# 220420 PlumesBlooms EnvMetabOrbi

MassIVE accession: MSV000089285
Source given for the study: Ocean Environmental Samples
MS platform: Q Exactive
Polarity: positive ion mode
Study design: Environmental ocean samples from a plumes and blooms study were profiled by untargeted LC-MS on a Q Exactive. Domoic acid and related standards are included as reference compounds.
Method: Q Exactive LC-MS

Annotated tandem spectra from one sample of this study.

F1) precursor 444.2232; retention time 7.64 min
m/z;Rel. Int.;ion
257.1171;0.55;
271.1330;0.54;
275.1279;0.49;
289.1436;0.53;
299.1279;0.64;C18H19O4+ (loss of C3H15NO5)
303.1230;0.56;
317.1387;0.71;C18H21O5+ (loss of C3H13NO4)
331.1537;0.67;C19H23O5+ (loss of C2H11NO4)
335.1492;0.55;C18H23O6+ (loss of C3H11NO3)
345.1334;0.56;C19H21O6+ (loss of C2H13NO3)
349.1651;0.75;C19H25O6+ (loss of C2H9NO3)
377.1593;1.00;C20H25O7+ (loss of CH9NO2)
395.1735;0.91;
409.1873;0.68;C21H29O8+ (loss of H2O + NH3)
What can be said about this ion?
Ion C21H34NO9+, likely [M+NH4]+ of C21H30O9; structure open. (p = 0.97)

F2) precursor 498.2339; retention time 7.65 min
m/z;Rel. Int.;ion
95.0493;0.47;C6H7O+
109.0651;0.58;C7H9O+
311.1283;0.46;
325.1436;0.56;
329.1383;0.51;
343.1548;0.58;
371.1490;0.57;C21H23O6+ (loss of C3H13NO4)
385.1621;0.54;
385.2078;0.47;
389.1585;0.47;
403.1753;0.96;C22H27O7+ (loss of C2H9NO3)
431.1642;0.73;
449.1810;1.00;C23H29O9+ (loss of CH7NO)
463.1919;0.81;
Best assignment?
Ion C24H36NO10+, likely [M+NH4]+ of C24H32O10; structure open. (p = 0.94)

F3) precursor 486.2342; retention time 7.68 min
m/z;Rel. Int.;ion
109.0650;0.69;C7H9O+
271.1331;0.51;
299.1284;0.66;
313.1435;0.74;
317.1386;0.54;
331.1543;0.56;
341.1382;0.56;C20H21O5+ (loss of C3H15NO5)
359.1491;0.87;C20H23O6+ (loss of C3H13NO4)
373.1645;0.63;C21H25O6+ (loss of C2H11NO4)
377.1601;0.51;C20H25O7+ (loss of C3H11NO3)
391.1776;0.81;
419.1698;1.00;C22H27O8+ (loss of CH9NO2)
437.1836;0.93;
451.1982;0.77;C23H31O9+ (loss of H2O + NH3)
What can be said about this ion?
Ion C23H36NO10+, likely [M+NH4]+ of C23H32O10; structure open. (p = 0.97)

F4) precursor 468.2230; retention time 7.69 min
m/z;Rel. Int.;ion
295.1331;0.50;
313.1439;0.67;
341.1386;0.62;C20H21O5+ (loss of C3H13NO4)
355.1539;0.64;C21H23O5+ (loss of C2H11NO4)
355.1915;0.52;C22H27O4+ (loss of CH7NO5)
359.1489;0.50;C20H23O6+ (loss of C3H11NO3)
373.1647;0.93;C21H25O6+ (loss of C2H9NO3)
391.1762;0.56;C21H27O7+ (loss of C2H7NO2)
401.1550;0.77;
405.1905;0.68;C22H29O7+ (loss of CH5NO2)
415.2201;0.54;C20H33NO8+•
419.1694;1.00;C22H27O8+ (loss of CH7NO)
433.1786;0.99;
451.1933;0.71;
What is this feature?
Ion formula C23H34NO9+; adduct and structure open. (p = 1.00)

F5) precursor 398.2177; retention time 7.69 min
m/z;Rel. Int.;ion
166.1227;0.49;C10H16NO+
208.1335;0.53;C12H18NO2+ (loss of C8H14O5)
226.1441;0.84;C12H20NO3+ (loss of C8H12O4)
285.1487;0.49;C18H21O3+ (loss of C2H11NO4)
303.1227;0.43;C17H19O5+ (loss of C3H13NO2)
303.1591;0.68;C18H23O4+ (loss of C2H9NO3)
317.1750;0.44;C19H25O4+ (loss of CH7NO3)
321.1699;0.44;C18H25O5+ (loss of C2H7NO2)
331.1541;0.72;C19H23O5+ (loss of CH9NO2)
345.1696;0.45;C20H25O5+ (loss of 2 H2O + NH3)
349.1278;0.44;
349.1652;0.66;C19H25O6+ (loss of CH7NO)
363.1805;1.00;C20H27O6+ (loss of H2O + NH3)
381.1916;0.57;C20H29O7+ (loss of NH3)
Annotation?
Ion formula C20H32NO7+; adduct and structure open. (p = 1.00)

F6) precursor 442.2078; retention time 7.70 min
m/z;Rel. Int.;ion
227.1075;0.49;C15H15O2+
287.1282;0.60;
315.1222;0.57;C18H19O5+ (loss of C3H13NO4)
315.1594;0.58;C19H23O4+ (loss of C2H9NO5)
329.1749;0.58;C20H25O4+ (loss of CH7NO5)
333.1334;0.64;C18H21O6+ (loss of C3H11NO3)
347.1490;0.87;C19H23O6+ (loss of C2H9NO3)
347.1862;0.52;C20H27O5+ (loss of CH5NO4)
365.1599;0.64;C19H25O7+ (loss of C2H7NO2)
375.1432;0.73;C20H23O7+ (loss of CH9NO2)
375.1815;0.74;
393.1542;1.00;C20H25O8+ (loss of CH7NO)
407.1690;0.73;
407.2076;0.69;
Identity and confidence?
Ion C21H32NO9+, likely [M+NH4]+ of C21H28O9; structure open. (p = 0.96)

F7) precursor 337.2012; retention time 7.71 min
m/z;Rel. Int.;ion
97.0285;0.24;C5H5O2+
123.0805;0.04;C8H11O+
129.0548;0.04;C6H9O3+
151.0755;0.33;C9H11O2+ (loss of C10H18O3)
161.0962;0.04;C11H13O+ (loss of C8H16O4)
175.1118;0.06;C12H15O+ (loss of C7H14O4)
189.1275;0.10;C13H17O+ (loss of C6H12O4)
207.1382;0.15;C13H19O2+ (loss of C6H10O3)
217.1226;0.07;C14H17O2+ (loss of C5H12O3)
235.1331;0.92;C14H19O3+ (loss of C5H10O2)
259.1333;0.04;C16H19O3+ (loss of C3H10O2)
305.1748;0.10;C18H25O4+ (loss of CH4O)
319.1906;0.05;C19H27O4+ (loss of H2O)
337.2012;1.00;C19H29O5+ precursor
Best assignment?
Ion formula C19H29O5+; adduct and structure open. (p = 1.00)

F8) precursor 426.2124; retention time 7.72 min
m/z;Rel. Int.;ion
131.0705;0.50;C6H11O3+
271.1330;0.58;
285.1485;0.41;C18H21O3+ (loss of C3H11NO5)
299.1280;0.53;C18H19O4+ (loss of C3H13NO4)
313.1437;0.55;C19H21O4+ (loss of C2H11NO4)
317.1385;0.50;C18H21O5+ (loss of C3H11NO3)
331.1541;0.84;C19H23O5+ (loss of C2H9NO3)
345.1698;0.46;C20H25O5+ (loss of CH7NO3)
349.1649;0.49;C19H25O6+ (loss of C2H7NO2)
359.1487;0.75;C20H23O6+ (loss of CH9NO2)
363.1804;0.41;C20H27O6+ (loss of CH5NO2)
377.1594;1.00;C20H25O7+ (loss of CH7NO)
391.1746;0.97;C21H27O7+ (loss of H2O + NH3)
409.1854;0.65;C21H29O8+ (loss of NH3)
Identity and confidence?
Ion C21H32NO8+, likely [M+NH4]+ of C21H28O8; structure open. (p = 0.93)

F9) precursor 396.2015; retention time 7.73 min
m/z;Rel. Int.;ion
241.1229;0.35;
255.1387;0.40;C17H19O2+ (loss of C3H11NO5)
273.1488;0.36;C17H21O3+ (loss of C3H9NO4)
283.1330;0.35;C18H19O3+ (loss of C2H11NO4)
301.1437;0.63;C18H21O4+ (loss of C2H9NO3)
315.1591;0.38;C19H23O4+ (loss of CH7NO3)
319.1542;0.50;C18H23O5+ (loss of C2H7NO2)
329.1385;0.59;C19H21O5+ (loss of CH9NO2)
333.1699;0.58;C19H25O5+ (loss of CH5NO2)
343.1911;0.35;
347.1490;0.65;C19H23O6+ (loss of CH7NO)
361.1643;1.00;C20H25O6+ (loss of H2O + NH3)
361.2022;0.51;
379.1749;0.95;C20H27O7+ (loss of NH3)
Which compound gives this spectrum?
Ion C20H30NO7+, likely [M+NH4]+ of C20H26O7; structure open. (p = 0.96)

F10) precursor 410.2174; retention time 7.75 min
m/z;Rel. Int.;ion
255.1380;0.35;
269.1536;0.34;C18H21O2+ (loss of C3H11NO5)
297.1487;0.41;C19H21O3+ (loss of C2H11NO4)
301.1436;0.33;C18H21O4+ (loss of C3H11NO3)
315.1225;0.34;C18H19O5+ (loss of C3H13NO2)
315.1594;0.61;C19H23O4+ (loss of C2H9NO3)
329.1750;0.33;C20H25O4+ (loss of CH7NO3)
333.1702;0.36;C19H25O5+ (loss of C2H7NO2)
343.1543;0.62;C20H23O5+ (loss of CH9NO2)
347.1857;0.41;C20H27O5+ (loss of CH5NO2)
357.1695;0.41;C21H25O5+ (loss of 2 H2O + NH3)
361.1649;0.66;C20H25O6+ (loss of CH7NO)
375.1805;1.00;C21H27O6+ (loss of H2O + NH3)
393.1917;0.73;C21H29O7+ (loss of NH3)
Which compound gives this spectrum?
Ion C21H32NO7+, likely [M+NH4]+ of C21H28O7; structure open. (p = 0.99)

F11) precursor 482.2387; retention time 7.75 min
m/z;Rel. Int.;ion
127.0391;1.00;C6H7O3+
128.0424;0.35;
133.1013;0.30;C10H13+
145.0497;0.57;C6H9O4+
327.1597;0.23;
355.1543;0.30;C21H23O5+ (loss of C3H13NO4)
369.1699;0.38;C22H25O5+ (loss of C2H11NO4)
373.1671;0.23;
387.1826;0.39;
415.1762;0.35;C23H27O7+ (loss of CH9NO2)
429.1819;0.24;
433.1921;0.38;
447.2004;0.49;C24H31O8+ (loss of H2O + NH3)
465.2164;0.26;
Annotation?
Ion C24H36NO9+, likely [M+NH4]+ of C24H32O9; structure open. (p = 0.94)

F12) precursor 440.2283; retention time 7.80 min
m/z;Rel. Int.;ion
267.1382;0.40;
285.1488;0.46;
299.1644;0.43;C19H23O3+ (loss of C3H11NO5)
313.1439;0.61;C19H21O4+ (loss of C3H13NO4)
327.1593;0.68;C20H23O4+ (loss of C2H11NO4)
331.1543;0.56;C19H23O5+ (loss of C3H11NO3)
345.1699;0.85;C20H25O5+ (loss of C2H9NO3)
359.1860;0.51;C21H27O5+ (loss of CH7NO3)
373.1650;0.86;C21H25O6+ (loss of CH9NO2)
387.1773;0.52;
391.1371;0.38;
391.1760;0.87;C21H27O7+ (loss of CH7NO)
405.1914;1.00;C22H29O7+ (loss of H2O + NH3)
423.2068;0.61;
Identity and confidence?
Ion C22H34NO8+, likely [M+NH4]+ of C22H30O8; structure open. (p = 0.96)

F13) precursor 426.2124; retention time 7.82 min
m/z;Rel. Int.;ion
101.0598;0.93;C5H9O2+
271.1329;0.50;
285.1487;0.37;C18H21O3+ (loss of C3H11NO5)
299.1280;0.48;C18H19O4+ (loss of C3H13NO4)
313.1435;0.47;C19H21O4+ (loss of C2H11NO4)
317.1387;0.44;C18H21O5+ (loss of C3H11NO3)
331.1542;0.75;C19H23O5+ (loss of C2H9NO3)
345.1701;0.39;C20H25O5+ (loss of CH7NO3)
349.1647;0.40;C19H25O6+ (loss of C2H7NO2)
359.1488;0.70;C20H23O6+ (loss of CH9NO2)
363.1805;0.40;C20H27O6+ (loss of CH5NO2)
377.1592;1.00;C20H25O7+ (loss of CH7NO)
391.1748;0.89;C21H27O7+ (loss of H2O + NH3)
409.1853;0.56;C21H29O8+ (loss of NH3)
What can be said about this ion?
Ion C21H32NO8+, likely [M+NH4]+ of C21H28O8; structure open. (p = 0.94)

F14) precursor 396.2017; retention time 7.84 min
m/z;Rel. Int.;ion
241.1227;0.45;
255.1382;0.37;C17H19O2+ (loss of C3H11NO5)
269.1180;0.48;C17H17O3+ (loss of C3H13NO4)
287.1283;0.38;C17H19O4+ (loss of C3H11NO3)
301.1442;0.75;C18H21O4+ (loss of C2H9NO3)
315.1599;0.39;C19H23O4+ (loss of CH7NO3)
319.1549;0.58;C18H23O5+ (loss of C2H7NO2)
329.1391;0.64;C19H21O5+ (loss of CH9NO2)
329.1758;0.46;
333.1707;0.60;C19H25O5+ (loss of CH5NO2)
347.1500;0.94;C19H23O6+ (loss of CH7NO)
361.1649;0.89;C20H25O6+ (loss of H2O + NH3)
361.2025;0.75;
379.1759;1.00;C20H27O7+ (loss of NH3)
What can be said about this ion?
Ion C20H30NO7+, likely [M+NH4]+ of C20H26O7; structure open. (p = 0.96)

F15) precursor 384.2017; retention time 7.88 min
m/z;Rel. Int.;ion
229.1229;0.57;
243.1383;0.45;C16H19O2+ (loss of C3H11NO5)
257.1173;0.47;C16H17O3+ (loss of C3H13NO4)
271.1328;0.50;C17H19O3+ (loss of C2H11NO4)
275.1279;0.43;C16H19O4+ (loss of C3H11NO3)
289.1436;0.84;C17H21O4+ (loss of C2H9NO3)
303.1592;0.47;C18H23O4+ (loss of CH7NO3)
307.1543;0.65;C17H23O5+ (loss of C2H7NO2)
317.1385;0.69;C18H21O5+ (loss of CH9NO2)
321.1699;0.61;C18H25O5+ (loss of CH5NO2)
335.1492;1.00;C18H23O6+ (loss of CH7NO)
349.1647;0.89;C19H25O6+ (loss of H2O + NH3)
349.2017;0.54;
367.1751;0.79;C19H27O7+ (loss of NH3)
What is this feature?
Ion C19H30NO7+, likely [M+NH4]+ of C19H26O7; structure open. (p = 0.95)

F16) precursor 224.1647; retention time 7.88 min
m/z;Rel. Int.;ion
136.0757;0.02;
150.0269;0.03;
150.0912;0.03;C9H12NO+ (loss of C4H10O)
152.1072;0.04;C9H14NO+ (loss of C4H8O)
163.0995;0.03;
164.1071;0.25;C10H14NO+ (loss of C3H8O)
178.1227;0.04;C11H16NO+ (loss of C2H6O)
180.1388;0.01;
206.1542;0.66;C13H20NO+ (loss of H2O)
224.1647;1.00;C13H22NO2+ precursor
Best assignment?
Ion formula C13H22NO2+; adduct and structure open. (p = 1.00)

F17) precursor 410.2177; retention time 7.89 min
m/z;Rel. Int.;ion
255.1381;0.41;
269.1537;0.48;C18H21O2+ (loss of C3H11NO5)
283.1329;0.38;C18H19O3+ (loss of C3H13NO4)
297.1487;0.53;C19H21O3+ (loss of C2H11NO4)
301.1437;0.40;C18H21O4+ (loss of C3H11NO3)
315.1594;0.81;C19H23O4+ (loss of C2H9NO3)
329.1751;0.46;C20H25O4+ (loss of CH7NO3)
333.1699;0.42;C19H25O5+ (loss of C2H7NO2)
343.1544;0.79;C20H23O5+ (loss of CH9NO2)
347.1857;0.55;C20H27O5+ (loss of CH5NO2)
357.1694;0.44;C21H25O5+ (loss of 2 H2O + NH3)
361.1653;0.97;C20H25O6+ (loss of CH7NO)
375.1803;1.00;C21H27O6+ (loss of H2O + NH3)
393.1915;0.78;C21H29O7+ (loss of NH3)
Annotation?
Ion C21H32NO7+, likely [M+NH4]+ of C21H28O7; structure open. (p = 0.98)

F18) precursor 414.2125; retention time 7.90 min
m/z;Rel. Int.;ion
245.1174;0.38;
259.1331;0.56;
273.1487;0.40;C17H21O3+ (loss of C3H11NO5)
287.1279;0.70;C17H19O4+ (loss of C3H13NO4)
301.1438;0.51;C18H21O4+ (loss of C2H11NO4)
305.1386;0.53;C17H21O5+ (loss of C3H11NO3)
319.1543;0.78;C18H23O5+ (loss of C2H9NO3)
337.1647;0.42;C18H25O6+ (loss of C2H7NO2)
347.1491;0.76;C19H23O6+ (loss of CH9NO2)
347.1862;0.39;
351.1806;0.38;C19H27O6+ (loss of CH5NO2)
365.1599;1.00;C19H25O7+ (loss of CH7NO)
379.1752;0.77;C20H27O7+ (loss of H2O + NH3)
397.1889;0.39;
What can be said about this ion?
Ion C20H32NO8+, likely [M+NH4]+ of C20H28O8; structure open. (p = 0.99)

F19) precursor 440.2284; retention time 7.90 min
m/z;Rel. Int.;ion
285.1487;0.44;
313.1440;0.60;C19H21O4+ (loss of C3H13NO4)
317.1752;0.39;C19H25O4+ (loss of C3H9NO4)
327.1596;0.61;C20H23O4+ (loss of C2H11NO4)
331.1542;0.50;C19H23O5+ (loss of C3H11NO3)
345.1701;0.88;C20H25O5+ (loss of C2H9NO3)
359.1860;0.42;C21H27O5+ (loss of CH7NO3)
363.1816;0.40;C20H27O6+ (loss of C2H7NO2)
373.1652;0.91;C21H25O6+ (loss of CH9NO2)
377.1972;0.47;C21H29O6+ (loss of CH5NO2)
387.1787;0.44;
391.1760;1.00;C21H27O7+ (loss of CH7NO)
405.1928;0.98;
423.2077;0.64;
Annotation?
Ion formula C22H34NO8+; adduct and structure open. (p = 1.00)

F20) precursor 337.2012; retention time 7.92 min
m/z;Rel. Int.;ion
97.0286;0.23;C5H5O2+
151.0756;0.36;C9H11O2+ (loss of C10H18O3)
189.1277;0.13;C13H17O+ (loss of C6H12O4)
199.1118;0.11;
207.1381;0.16;C13H19O2+ (loss of C6H10O3)
217.1228;0.14;C14H17O2+ (loss of C5H12O3)
231.1383;0.11;C15H19O2+ (loss of C4H10O3)
235.1332;0.81;C14H19O3+ (loss of C5H10O2)
245.1175;0.14;
259.1334;0.16;C16H19O3+ (loss of C3H10O2)
305.1409;0.12;
305.1764;0.11;
319.1924;0.13;
337.2031;1.00;C19H29O5+ precursor
What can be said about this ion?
Ion formula C19H29O5+; adduct and structure open. (p = 0.99)

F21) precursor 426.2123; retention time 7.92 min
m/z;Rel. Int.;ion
101.0599;1.00;C5H9O2+
243.1384;0.22;C16H19O2+ (loss of C5H13NO6)
271.1330;0.31;
285.1490;0.27;C18H21O3+ (loss of C3H11NO5)
299.1281;0.34;C18H19O4+ (loss of C3H13NO4)
313.1437;0.31;C19H21O4+ (loss of C2H11NO4)
317.1387;0.29;C18H21O5+ (loss of C3H11NO3)
331.1542;0.50;C19H23O5+ (loss of C2H9NO3)
349.1655;0.26;C19H25O6+ (loss of C2H7NO2)
359.1489;0.49;C20H23O6+ (loss of CH9NO2)
363.1804;0.28;C20H27O6+ (loss of CH5NO2)
377.1596;0.58;C20H25O7+ (loss of CH7NO)
391.1748;0.54;C21H27O7+ (loss of H2O + NH3)
409.1848;0.39;C21H29O8+ (loss of NH3)
Best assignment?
Ion C21H32NO8+, likely [M+NH4]+ of C21H28O8; structure open. (p = 0.97)

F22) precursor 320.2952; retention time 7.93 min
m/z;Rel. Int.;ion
91.0544;0.31;C7H7+
97.1014;0.02;C7H13+
98.0965;0.05;C6H12N+
114.0915;0.06;C6H12NO+
115.0993;0.03;
136.1123;0.06;C9H14N+ (loss of C12H24O)
156.1385;0.51;C9H18NO+ (loss of C12H20)
183.1746;0.12;C12H23O+ (loss of C9H15N)
212.2375;0.08;C14H30N+ (loss of C7H8O)
228.2325;0.08;C14H30NO+ (loss of C7H8)
257.1539;0.07;
285.1483;0.03;
303.1592;0.05;
320.2957;1.00;C21H38NO+ precursor
Which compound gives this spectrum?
Ion formula C21H38NO+; adduct and structure open. (p = 1.00).
Structure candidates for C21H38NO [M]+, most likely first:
- benzyl-(2-hydroxydodecyl)-dimethylazanium, CCCCCCCCCCC(O)C[N+](C)(C)Cc1ccccc1: 0.18
- CCCCCCCCCCCC(O)[N+](C)(C)Cc1ccccc1 (in silico): 0.03
- other: 0.79

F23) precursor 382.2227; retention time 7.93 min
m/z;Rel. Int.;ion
139.0755;0.08;C8H11O2+
147.1169;0.10;C11H15+
195.1379;0.09;C12H19O2+ (loss of C8H13NO4)
217.1226;0.11;C14H17O2+ (loss of C6H15NO4)
245.1174;0.09;
273.1850;0.22;C18H25O2+ (loss of C2H7NO4)
283.1691;0.08;C19H23O2+ (loss of CH9NO4)
291.1952;0.19;C18H27O3+ (loss of C2H5NO3)
301.1797;0.28;C19H25O3+ (loss of CH7NO3)
319.1906;0.21;C19H27O4+ (loss of CH5NO2)
347.1494;0.08;
347.1857;1.00;C20H27O5+ (loss of H2O + NH3)
365.1584;0.08;
365.1971;0.57;C20H29O6+ (loss of NH3)
What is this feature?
Ion C20H32NO6+, likely [M+NH4]+ of C20H28O6; structure open. (p = 1.00)

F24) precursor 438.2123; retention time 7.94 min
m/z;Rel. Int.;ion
283.1336;0.48;
297.1488;0.44;C19H21O3+ (loss of C3H11NO5)
301.1437;0.43;C18H21O4+ (loss of C4H11NO4)
311.1280;0.46;C19H19O4+ (loss of C3H13NO4)
343.1544;0.86;C20H23O5+ (loss of C2H9NO3)
361.1654;0.47;C20H25O6+ (loss of C2H7NO2)
371.1488;0.54;C21H23O6+ (loss of CH9NO2)
371.1866;0.43;
375.1788;0.47;
385.2047;0.44;
389.1592;1.00;C21H25O7+ (loss of CH7NO)
403.1746;0.94;C22H27O7+ (loss of H2O + NH3)
403.2134;0.71;
421.1804;0.81;
What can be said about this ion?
Ion C22H32NO8+, likely [M+NH4]+ of C22H28O8; structure open. Class: Prenol lipids. (p = 0.94)

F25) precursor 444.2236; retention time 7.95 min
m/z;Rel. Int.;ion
229.1230;0.55;C15H17O2+
257.1173;0.61;
271.1329;0.55;
275.1282;0.57;
289.1439;0.54;
299.1280;0.62;C18H19O4+ (loss of C3H15NO5)
317.1385;0.87;C18H21O5+ (loss of C3H13NO4)
335.1494;0.68;C18H23O6+ (loss of C3H11NO3)
345.1334;0.58;C19H21O6+ (loss of C2H13NO3)
349.1651;0.80;C19H25O6+ (loss of C2H9NO3)
367.1780;0.52;
377.1590;0.80;C20H25O7+ (loss of CH9NO2)
395.1714;1.00;C20H27O8+ (loss of CH7NO)
409.1855;0.72;C21H29O8+ (loss of H2O + NH3)
Best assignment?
Ion C21H34NO9+, likely [M+NH4]+ of C21H30O9; structure open. (p = 0.95)

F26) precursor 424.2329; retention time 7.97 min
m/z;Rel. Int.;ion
297.1488;0.49;C19H21O3+ (loss of C3H13NO4)
311.1646;0.57;C20H23O3+ (loss of C2H11NO4)
329.1384;0.72;C19H21O5+ (loss of C3H13NO2)
329.1755;0.63;C20H25O4+ (loss of C2H9NO3)
343.1907;0.51;C21H27O4+ (loss of CH7NO3)
357.1332;0.53;
357.1705;0.65;C21H25O5+ (loss of CH9NO2)
361.1643;0.50;C20H25O6+ (loss of C2H9NO)
375.1434;0.79;
375.1818;0.68;C21H27O6+ (loss of CH7NO)
389.1582;0.72;
389.1971;1.00;C22H29O6+ (loss of H2O + NH3)
407.1689;0.75;
407.2079;0.67;C22H31O7+ (loss of NH3)
Annotation?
Ion C22H34NO7+, likely [M+NH4]+ of C22H30O7; structure open. (p = 0.97)

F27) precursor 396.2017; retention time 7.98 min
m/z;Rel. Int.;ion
241.1228;0.40;
255.1382;0.40;C17H19O2+ (loss of C3H11NO5)
301.1438;0.74;C18H21O4+ (loss of C2H9NO3)
315.1592;0.38;C19H23O4+ (loss of CH7NO3)
319.1542;0.53;C18H23O5+ (loss of C2H7NO2)
329.1385;0.54;C19H21O5+ (loss of CH9NO2)
329.1755;0.48;
333.1700;0.51;C19H25O5+ (loss of CH5NO2)
347.1491;0.87;C19H23O6+ (loss of CH7NO)
347.1863;0.47;
361.1644;0.81;C20H25O6+ (loss of H2O + NH3)
361.2021;0.65;
364.2637;0.51;
379.1751;1.00;C20H27O7+ (loss of NH3)
Identity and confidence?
Ion C20H30NO7+, likely [M+NH4]+ of C20H26O7; structure open. (p = 0.95)

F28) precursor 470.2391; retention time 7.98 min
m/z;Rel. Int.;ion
109.0650;0.58;C7H9O+
297.1493;0.59;
301.1443;0.59;
325.1448;0.56;C20H21O4+ (loss of C3H15NO5)
343.1555;0.90;C20H23O5+ (loss of C3H13NO4)
357.1704;0.73;C21H25O5+ (loss of C2H11NO4)
361.1657;0.62;C20H25O6+ (loss of C3H11NO3)
371.1504;0.54;C21H23O6+ (loss of C2H13NO3)
375.1820;0.87;
403.1747;1.00;C22H27O7+ (loss of CH9NO2)
417.1867;0.54;
421.1938;0.94;
435.2028;0.85;C23H31O8+ (loss of H2O + NH3)
438.3008;0.69;
Annotation?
Ion C23H36NO9+, likely [M+NH4]+ of C23H32O9; structure open. (p = 0.95)

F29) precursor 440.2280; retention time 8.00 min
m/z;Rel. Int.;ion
285.1488;0.56;
299.1642;0.37;C19H23O3+ (loss of C3H11NO5)
313.1437;0.60;C19H21O4+ (loss of C3H13NO4)
327.1593;0.64;C20H23O4+ (loss of C2H11NO4)
331.1544;0.47;C19H23O5+ (loss of C3H11NO3)
345.1702;0.87;C20H25O5+ (loss of C2H9NO3)
359.1860;0.45;C21H27O5+ (loss of CH7NO3)
373.1651;0.88;C21H25O6+ (loss of CH9NO2)
377.1983;0.46;
387.1768;0.41;
391.1755;1.00;C21H27O7+ (loss of CH7NO)
405.1915;0.93;C22H29O7+ (loss of H2O + NH3)
422.2545;0.38;
423.2080;0.55;
Annotation?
Ion C22H34NO8+, likely [M+NH4]+ of C22H30O8; structure open. (p = 0.95)

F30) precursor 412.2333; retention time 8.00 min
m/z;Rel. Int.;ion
257.1174;0.58;
299.1642;0.65;C19H23O3+ (loss of C2H11NO4)
303.1229;0.64;
317.1384;0.76;C18H21O5+ (loss of C3H13NO2)
317.1750;0.74;C19H25O4+ (loss of C2H9NO3)
335.1487;0.54;C18H23O6+ (loss of C3H11NO)
345.1328;0.56;
345.1702;1.00;C20H25O5+ (loss of CH9NO2)
363.1436;0.91;
363.1815;0.78;C20H27O6+ (loss of CH7NO)
377.1581;0.69;
377.1968;0.88;C21H29O6+ (loss of H2O + NH3)
395.1690;0.62;
395.2085;0.55;
Annotation?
Ion C21H34NO7+, likely [M+NH4]+ of C21H30O7; structure open. (p = 0.97)

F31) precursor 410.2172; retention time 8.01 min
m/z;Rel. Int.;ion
145.0862;0.58;C7H13O3+
255.1382;0.48;
269.1537;0.43;C18H21O2+ (loss of C3H11NO5)
297.1489;0.47;C19H21O3+ (loss of C2H11NO4)
301.1438;0.49;C18H21O4+ (loss of C3H11NO3)
315.1593;0.82;C19H23O4+ (loss of C2H9NO3)
329.1751;0.50;C20H25O4+ (loss of CH7NO3)
333.1701;0.55;C19H25O5+ (loss of C2H7NO2)
343.1545;0.74;C20H23O5+ (loss of CH9NO2)
347.1855;0.46;C20H27O5+ (loss of CH5NO2)
357.1696;0.40;C21H25O5+ (loss of 2 H2O + NH3)
361.1652;0.98;C20H25O6+ (loss of CH7NO)
375.1804;1.00;C21H27O6+ (loss of H2O + NH3)
393.1914;0.96;C21H29O7+ (loss of NH3)
Annotation?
Ion C21H32NO7+, likely [M+NH4]+ of C21H28O7; structure open. (p = 0.96)

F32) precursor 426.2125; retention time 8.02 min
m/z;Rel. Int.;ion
271.1330;0.48;
285.1487;0.57;C18H21O3+ (loss of C3H11NO5)
299.1281;0.60;C18H19O4+ (loss of C3H13NO4)
299.1646;0.47;C19H23O3+ (loss of C2H9NO5)
317.1383;0.48;C18H21O5+ (loss of C3H11NO3)
327.1596;0.58;C20H23O4+ (loss of CH9NO4)
331.1541;0.75;C19H23O5+ (loss of C2H9NO3)
345.1698;0.47;C20H25O5+ (loss of CH7NO3)
359.1480;0.61;
359.1863;0.91;
363.1803;0.46;C20H27O6+ (loss of CH5NO2)
377.1594;1.00;C20H25O7+ (loss of CH7NO)
391.1745;0.75;C21H27O7+ (loss of H2O + NH3)
409.1848;0.65;C21H29O8+ (loss of NH3)
Best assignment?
Ion C21H32NO8+, likely [M+NH4]+ of C21H28O8; structure open. (p = 0.97)

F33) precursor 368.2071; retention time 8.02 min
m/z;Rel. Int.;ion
231.1382;0.24;C15H19O2+ (loss of C4H11NO4)
245.1541;0.36;C16H21O2+ (loss of C3H9NO4)
255.1385;0.35;C17H19O2+ (loss of C2H11NO4)
259.1331;0.26;C16H19O3+ (loss of C3H11NO3)
273.1490;0.69;C17H21O3+ (loss of C2H9NO3)
287.1643;0.45;C18H23O3+ (loss of CH7NO3)
291.1595;0.39;C17H23O4+ (loss of C2H7NO2)
301.1438;0.50;C18H21O4+ (loss of CH9NO2)
305.1751;0.50;C18H25O4+ (loss of CH5NO2)
315.1593;0.34;C19H23O4+ (loss of 2 H2O + NH3)
319.1544;0.82;C18H23O5+ (loss of CH7NO)
333.1700;0.97;C19H25O5+ (loss of H2O + NH3)
351.1429;0.26;
351.1808;1.00;C19H27O6+ (loss of NH3)
Best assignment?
Ion C19H30NO6+, likely [M+NH4]+ of C19H26O6; structure open. (p = 1.00)
